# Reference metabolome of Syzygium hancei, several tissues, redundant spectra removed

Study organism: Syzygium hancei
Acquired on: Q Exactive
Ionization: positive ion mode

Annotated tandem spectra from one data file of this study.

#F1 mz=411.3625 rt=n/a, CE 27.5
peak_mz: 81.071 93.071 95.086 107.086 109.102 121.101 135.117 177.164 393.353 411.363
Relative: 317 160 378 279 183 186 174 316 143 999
ion: [C6H9+] [C7H9+] [C7H11+] [C8H11+] [C8H13+] [C9H13+] [C10H15+] [C13H21+] [C29H45+ (H2O lost)] [C29H47O+ precursor]
Assignment: The ion is C29H47O+. Class: Prenol lipids. (p = 1.00)

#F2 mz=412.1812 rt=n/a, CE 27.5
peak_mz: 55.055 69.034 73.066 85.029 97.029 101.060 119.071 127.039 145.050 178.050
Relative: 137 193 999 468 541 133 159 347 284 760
ion: [C4H7+] [C4H5O+] [C4H9O+] [C4H5O2+] [C5H5O2+] [C5H9O2+] [C5H11O3+] [C6H7O3+] [C6H9O4+] [C9H8NO3+]
Assignment: The ion is C16H30NO11+. (p = 0.98)

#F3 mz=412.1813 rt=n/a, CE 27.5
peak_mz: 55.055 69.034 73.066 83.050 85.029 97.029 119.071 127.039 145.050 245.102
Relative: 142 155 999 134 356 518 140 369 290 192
ion: [C4H7+] [C4H5O+] [C4H9O+] [C5H7O+] [C4H5O2+] [C5H5O2+] [C5H11O3+] [C6H7O3+] [C6H9O4+] [C11H17O6+ (C5H13NO5 lost)]
Assignment: Ion C16H30NO11+, likely [M+NH4]+ of C16H26O11; structure open. (p = 0.96)

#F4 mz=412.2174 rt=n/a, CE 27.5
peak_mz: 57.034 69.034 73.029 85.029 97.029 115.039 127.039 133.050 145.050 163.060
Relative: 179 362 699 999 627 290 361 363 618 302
ion: [C3H5O+] [C4H5O+] [C3H5O2+] [C4H5O2+] [C5H5O2+] [C5H7O3+] [C6H7O3+] [C5H9O4+] [C6H9O4+] [C6H11O5+]
Assignment: [M+NH4]+ of C17H30O10: 3-Hexenylvicianoside, CCC=CCCOC1OC(COC2OCC(O)C(O)C2O)C(O)C(O)C1O, or an isomer much like it. Class: Fatty Acyls. (p = 0.95).
Ranked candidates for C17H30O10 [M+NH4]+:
3-Hexenylvicianoside, CCC=CCCOC1OC(COC2OCC(O)C(O)C2O)C(O)C(O)C1O, p=21%
not listed, p=79%

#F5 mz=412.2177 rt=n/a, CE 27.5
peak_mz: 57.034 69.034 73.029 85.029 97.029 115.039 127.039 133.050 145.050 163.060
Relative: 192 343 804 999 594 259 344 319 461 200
ion: [C3H5O+] [C4H5O+] [C3H5O2+] [C4H5O2+] [C5H5O2+] [C5H7O3+] [C6H7O3+] [C5H9O4+] [C6H9O4+] [C6H11O5+]
Assignment: [M+NH4]+ of C17H30O10: 3-Hexenylvicianoside, CCC=CCCOC1OC(COC2OCC(O)C(O)C2O)C(O)C(O)C1O, or an isomer much like it. Class: Fatty Acyls. (p = 0.95).
Ranked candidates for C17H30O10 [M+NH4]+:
3-Hexenylvicianoside, CCC=CCCOC1OC(COC2OCC(O)C(O)C2O)C(O)C(O)C1O, p=21%
not listed, p=79%

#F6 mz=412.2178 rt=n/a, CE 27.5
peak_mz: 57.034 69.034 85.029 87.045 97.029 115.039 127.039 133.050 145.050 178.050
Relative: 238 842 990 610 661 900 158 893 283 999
ion: [C3H5O+] [C4H5O+] [C4H5O2+] [C4H7O2+] [C5H5O2+] [C5H7O3+] [C6H7O3+] [C5H9O4+] [C6H9O4+] [C9H8NO3+]
Assignment: The ion is C17H34NO10+. Class: Fatty Acyls. (p = 1.00)

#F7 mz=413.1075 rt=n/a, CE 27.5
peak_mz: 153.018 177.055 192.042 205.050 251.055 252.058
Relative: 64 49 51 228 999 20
ion: [C7H5O4+] [C10H9O3+] - [C11H9O4+] [C12H11O6+ (C6H10O5 lost)] -
Assignment: Ion C18H21O11+, likely [M+H]+ of C18H20O11; structure open. (p = 0.98).
Ranked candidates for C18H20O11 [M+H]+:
O=C(O)CCc1cc(=O)c2c(O)cc(OC3OC(CO)C(O)C(O)C3O)cc2o1 (in silico), p=12%
not listed, p=88%

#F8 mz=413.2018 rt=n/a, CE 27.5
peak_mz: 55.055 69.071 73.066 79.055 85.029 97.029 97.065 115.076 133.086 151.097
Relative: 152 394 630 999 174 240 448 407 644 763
ion: [C4H7+] [C5H9+] [C4H9O+] [C6H7+] [C4H5O2+] [C5H5O2+] [C6H9O+] [C6H11O2+] [C6H13O3+] [C6H15O4+]
Assignment: Ion C17H33O11+, likely [M+H]+ of C17H32O11; structure open. (p = 0.96)

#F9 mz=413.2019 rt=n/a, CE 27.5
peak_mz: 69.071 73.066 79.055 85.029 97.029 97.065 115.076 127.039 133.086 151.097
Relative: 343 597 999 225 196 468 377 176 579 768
ion: [C5H9+] [C4H9O+] [C6H7+] [C4H5O2+] [C5H5O2+] [C6H9O+] [C6H11O2+] [C6H7O3+] [C6H13O3+] [C6H15O4+]
Assignment: Ion C17H33O11+, likely [M+H]+ of C17H32O11; structure open. (p = 0.96)

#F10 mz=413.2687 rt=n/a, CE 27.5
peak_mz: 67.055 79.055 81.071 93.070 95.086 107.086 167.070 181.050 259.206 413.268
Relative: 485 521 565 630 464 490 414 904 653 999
ion: [C5H7+] [C6H7+] [C6H9+] [C7H9+] [C7H11+] [C8H11+] - - - [C26H37O4+ precursor]
Assignment: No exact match. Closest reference: Prostaglandin H1, CCCCCC(O)C=CC1C2CC(OO2)C1CCCCCCC(=O)O ([M+H-H2O]+ 337.2373), shifted by +76.0313 (+C6H4). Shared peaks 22, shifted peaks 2. Ion formula C26H37O4+. The scaffold is a hypothesis.

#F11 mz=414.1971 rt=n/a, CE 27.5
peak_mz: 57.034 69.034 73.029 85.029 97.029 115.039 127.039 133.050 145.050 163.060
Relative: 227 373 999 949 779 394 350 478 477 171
ion: [C3H5O+] [C4H5O+] [C3H5O2+] [C4H5O2+] [C5H5O2+] [C5H7O3+] [C6H7O3+] [C5H9O4+] [C6H9O4+] [C6H11O5+]
Assignment: Ion C16H32NO11+, likely [M+NH4]+ of C16H28O11; structure open. Class: Fatty Acyls. (p = 0.99).
Ranked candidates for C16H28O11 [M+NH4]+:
CC(C)CC(=O)OC1OC(COC2OCC(O)C(O)C2O)C(O)C(O)C1O (in silico), p=13%
CCC(C)C(=O)OC1OC(COC2OCC(O)C(O)C2O)C(O)C(O)C1O, p=6%
not listed, p=81%

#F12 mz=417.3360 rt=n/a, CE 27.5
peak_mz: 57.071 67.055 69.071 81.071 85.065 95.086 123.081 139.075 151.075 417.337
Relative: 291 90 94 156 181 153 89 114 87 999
ion: [C4H9+] [C5H7+] [C5H9+] [C6H9+] [C5H9O+] [C7H11+] [C8H11O+] [C8H11O2+] [C9H11O2+] [C27H45O3+ precursor]
Assignment: The ion is C27H45O3+. (p = 1.00)

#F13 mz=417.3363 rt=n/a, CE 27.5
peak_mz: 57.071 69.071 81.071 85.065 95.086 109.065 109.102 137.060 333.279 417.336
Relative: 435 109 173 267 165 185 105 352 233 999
ion: [C4H9+] [C5H9+] [C6H9+] [C5H9O+] [C7H11+] [C7H9O+] [C8H13+] [C8H9O2+] [C22H37O2+ (C5H8O lost)] [C27H45O3+ precursor]
Assignment: The ion is C27H45O3+. (p = 1.00)

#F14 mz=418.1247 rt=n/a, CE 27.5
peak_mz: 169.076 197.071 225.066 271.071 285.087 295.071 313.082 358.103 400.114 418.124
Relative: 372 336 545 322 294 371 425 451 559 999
ion: [C11H9N2+] [C12H9N2O+] [C13H9N2O2+ (C6H11NO6 lost)] [C14H11N2O4+ (C5H9NO4 lost)] [C15H13N2O4+ (C4H7NO4 lost)] [C16H11N2O4+ (C3H9NO4 lost)] [C16H13N2O5+ (C3H7NO3 lost)] [C17H16N3O6+ (C2H4O2 lost)] [C19H18N3O7+ (H2O lost)] [C19H20N3O8+ precursor]
Assignment: Ion C19H20N3O8+, likely [M+H]+ of C19H19N3O8; structure open. Class: Harmala alkaloids. (p = 0.97)

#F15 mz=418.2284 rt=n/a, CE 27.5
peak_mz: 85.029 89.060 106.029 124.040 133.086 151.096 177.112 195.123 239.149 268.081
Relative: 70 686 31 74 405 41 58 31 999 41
ion: [C4H5O2+] [C4H9O2+] - - [C6H13O3+] [C6H15O4+] [C8H17O4+] - [C10H23O6+ (C6H13NO5 lost)] -
Assignment: Ion C16H36NO11+, likely [M+NH4]+ of C16H32O11; structure open. Class: Organooxygen compounds. (p = 0.99).
Ranked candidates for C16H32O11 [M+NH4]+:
OCCOCCOCCOCCOCCOC1OC(CO)C(O)C(O)C1O (in silico), p=20%
not listed, p=80%

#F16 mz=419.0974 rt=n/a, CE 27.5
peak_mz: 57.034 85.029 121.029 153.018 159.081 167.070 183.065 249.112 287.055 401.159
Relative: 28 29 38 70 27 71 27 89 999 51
ion: [C3H5O+] [C4H5O2+] [C7H5O2+] [C7H5O4+] - - - - [C15H11O6+ (C5H8O4 lost)] -
Assignment: C20H18O10, [M+H]+: Juglanin or an isomer (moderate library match). O=c1c(OC2OC(CO)C(O)C2O)c(-c2ccc(O)cc2)oc2cc(O)cc(O)c12 The isomer Kaempferol-3-O-arabinoside (O=c1c(OC2OCC(O)C(O)C2O)c(-c2ccc(O)cc2)oc2cc(O)cc(O)c12) fits about as well. Belongs to Phenylpropanoids and polyketides / Flavonoids.

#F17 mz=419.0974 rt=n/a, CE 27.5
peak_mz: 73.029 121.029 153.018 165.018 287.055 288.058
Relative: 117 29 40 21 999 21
ion: [C3H5O2+] [C7H5O2+] [C7H5O4+] [C8H5O4+] [C15H11O6+ (C5H8O4 lost)] -
Assignment: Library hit: Kaempferol-3-O-arabinoside; C20H18O10; [M+H]+; OC1C(Oc2c(-c3ccc(O)cc3)oc3cc(O)cc(O)c3c2=O)OCC(O)C1O. Stereochemistry is not determined. Belongs to Phenylpropanoids and polyketides / Flavonoids.

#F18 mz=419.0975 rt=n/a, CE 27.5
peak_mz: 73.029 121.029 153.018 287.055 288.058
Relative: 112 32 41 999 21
ion: [C3H5O2+] [C7H5O2+] [C7H5O4+] [C15H11O6+ (C5H8O4 lost)] -
Assignment: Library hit: Kaempferol-3-O-arabinoside; C20H18O10; [M+H]+; C1OC(Oc2c(-c3ccc(O)cc3)oc3cc(O)cc(O)c3c2=O)C(O)C(O)C1O. Regioisomers cannot be ruled out by MS2. Compound class: Phenylpropanoids and polyketides > Flavonoids.

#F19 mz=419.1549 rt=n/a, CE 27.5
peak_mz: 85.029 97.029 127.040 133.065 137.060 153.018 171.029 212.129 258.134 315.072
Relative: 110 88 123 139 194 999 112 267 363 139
ion: [C4H5O2+] [C5H5O2+] [C6H7O3+] [C9H9O+] [C8H9O2+] [C7H5O4+] [C7H7O5+] - - [C13H15O9+ (C5H12O2 lost)]
Assignment: The ion is C18H27O11+. Class: Fatty Acyls. (p = 0.99)

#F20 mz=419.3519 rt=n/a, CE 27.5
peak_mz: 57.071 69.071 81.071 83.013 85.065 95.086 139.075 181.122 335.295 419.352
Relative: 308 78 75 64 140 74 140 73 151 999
ion: [C4H9+] [C5H9+] [C6H9+] [C4H3O2+] [C5H9O+] [C7H11+] [C8H11O2+] [C11H17O2+] [C22H39O2+ (C5H8O lost)] [C27H47O3+ precursor]
Assignment: The ion is C27H47O3+. (p = 0.99)

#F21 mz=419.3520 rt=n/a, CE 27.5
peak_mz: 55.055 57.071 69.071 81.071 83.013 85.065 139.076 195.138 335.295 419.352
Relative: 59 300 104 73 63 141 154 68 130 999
ion: [C4H7+] [C4H9+] [C5H9+] [C6H9+] [C4H3O2+] [C5H9O+] [C8H11O2+] [C12H19O2+] [C22H39O2+ (C5H8O lost)] [C27H47O3+ precursor]
Assignment: The ion is C27H47O3+. (p = 0.99)

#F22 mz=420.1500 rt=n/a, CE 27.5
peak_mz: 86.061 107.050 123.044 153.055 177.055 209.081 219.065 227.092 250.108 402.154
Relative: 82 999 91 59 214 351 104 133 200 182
ion: - [C7H7O+] [C7H7O2+] [C8H9O3+] [C10H9O3+] [C11H13O4+] [C12H11O4+] [C11H15O5+ (C6H11NO6 lost)] [C13H16NO4+ (C4H10O7 lost)] -
Assignment: Ion formula probably C17H26NO11+. (p = 0.84)

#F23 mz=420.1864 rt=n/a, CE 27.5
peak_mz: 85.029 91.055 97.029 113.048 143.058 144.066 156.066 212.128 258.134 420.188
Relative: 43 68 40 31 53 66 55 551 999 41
ion: [C4H5O2+] [C7H7+] [C5H5O2+] - - [C6H10NO3+] [C7H10NO3+] [C11H18NO3+] [C12H20NO5+ (C6H10O5 lost)] [C18H30NO10+ precursor]
Assignment: Ion formula probably C18H30NO10+. (p = 0.60)

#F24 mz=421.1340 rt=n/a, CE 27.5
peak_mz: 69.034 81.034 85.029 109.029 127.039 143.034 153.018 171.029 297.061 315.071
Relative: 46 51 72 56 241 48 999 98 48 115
ion: [C4H5O+] [C5H5O+] [C4H5O2+] [C6H5O2+] [C6H7O3+] [C6H7O4+] [C7H5O4+] [C7H7O5+] - [C13H15O9+ (C4H10O3 lost)]
Assignment: Ion C17H25O12+, likely [M+H]+ of C17H24O12; structure open. (p = 0.98)

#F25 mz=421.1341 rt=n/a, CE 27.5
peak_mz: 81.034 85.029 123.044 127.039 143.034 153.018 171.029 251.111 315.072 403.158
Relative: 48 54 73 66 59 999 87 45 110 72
ion: [C5H5O+] [C4H5O2+] [C7H7O2+] [C6H7O3+] [C6H7O4+] [C7H5O4+] [C7H7O5+] - [C13H15O9+ (C4H10O3 lost)] -
Assignment: Ion C17H25O12+, likely [M+H]+ of C17H24O12; structure open. (p = 0.96)

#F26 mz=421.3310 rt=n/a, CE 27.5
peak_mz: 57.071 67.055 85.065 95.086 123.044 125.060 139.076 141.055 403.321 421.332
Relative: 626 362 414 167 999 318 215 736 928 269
ion: [C4H9+] [C5H7+] [C5H9O+] [C7H11+] [C7H7O2+] [C7H9O2+] [C8H11O2+] [C7H9O3+] [C26H43O3+ (H2O lost)] [C26H45O4+ precursor]
Assignment: The ion is C26H45O4+. (p = 0.96)

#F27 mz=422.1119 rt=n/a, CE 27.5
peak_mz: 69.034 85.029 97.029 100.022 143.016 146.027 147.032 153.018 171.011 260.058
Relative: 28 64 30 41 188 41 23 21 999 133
ion: - [C4H5O2+] - [C4H6NS+] [C6H7O2S+] [C5H8NO2S+] - - [C7H7O3S+] [C10H14NO5S+ (C6H10O5 lost)]
Assignment: Ion C16H24NO10S+, likely [M+H]+ of C16H23NO10S; structure open. (p = 0.96)

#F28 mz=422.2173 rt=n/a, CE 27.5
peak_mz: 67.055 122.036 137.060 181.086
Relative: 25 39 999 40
ion: - - [C8H9O2+] [C10H13O3+]
Assignment: Ion C22H32NO7+, likely [M+NH4]+ of C22H28O7; structure open. Class: Dibenzylbutane lignans. (p = 0.92).
Ranked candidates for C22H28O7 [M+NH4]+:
COc1cc(CC(CO)C(COC(C)=O)Cc2ccc(O)c(OC)c2)ccc1O (in silico), p=19%
not listed, p=81%

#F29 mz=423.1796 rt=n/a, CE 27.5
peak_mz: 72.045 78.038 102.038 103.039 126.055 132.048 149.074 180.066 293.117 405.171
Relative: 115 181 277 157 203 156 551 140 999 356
ion: [C3H6NO+] [C2H8NS+] [C4H8NS+] [C4H7O3+] [C6H8NO2+] [C5H10NOS+] [C5H13N2OS+] [C9H10NO3+] [C11H21N2O5S+ (C6H10O3 lost)] -
Assignment: Ion C17H31N2O8S+, likely [M+H]+ of C17H30N2O8S; structure open. (p = 0.96).
Ranked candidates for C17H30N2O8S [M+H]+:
CC(C)(CO)C(O)C(=O)NCCC(=O)NCCSC(=O)CC(O)CCC(=O)O, p=11%
CC(O)(CC(=O)O)CC(=O)SCCNC(=O)CCNC(=O)C(O)C(C)(C)CO (in silico), p=5%
not listed, p=84%

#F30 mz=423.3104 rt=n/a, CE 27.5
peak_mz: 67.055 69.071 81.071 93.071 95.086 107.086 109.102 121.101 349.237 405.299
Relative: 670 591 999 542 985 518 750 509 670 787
ion: [C5H7+] [C5H9+] [C6H9+] [C7H9+] [C7H11+] [C8H11+] [C8H13+] [C9H13+] [C21H33O4+ (C4H10O lost)] -
Assignment: The ion is C25H43O5+. (p = 0.96)
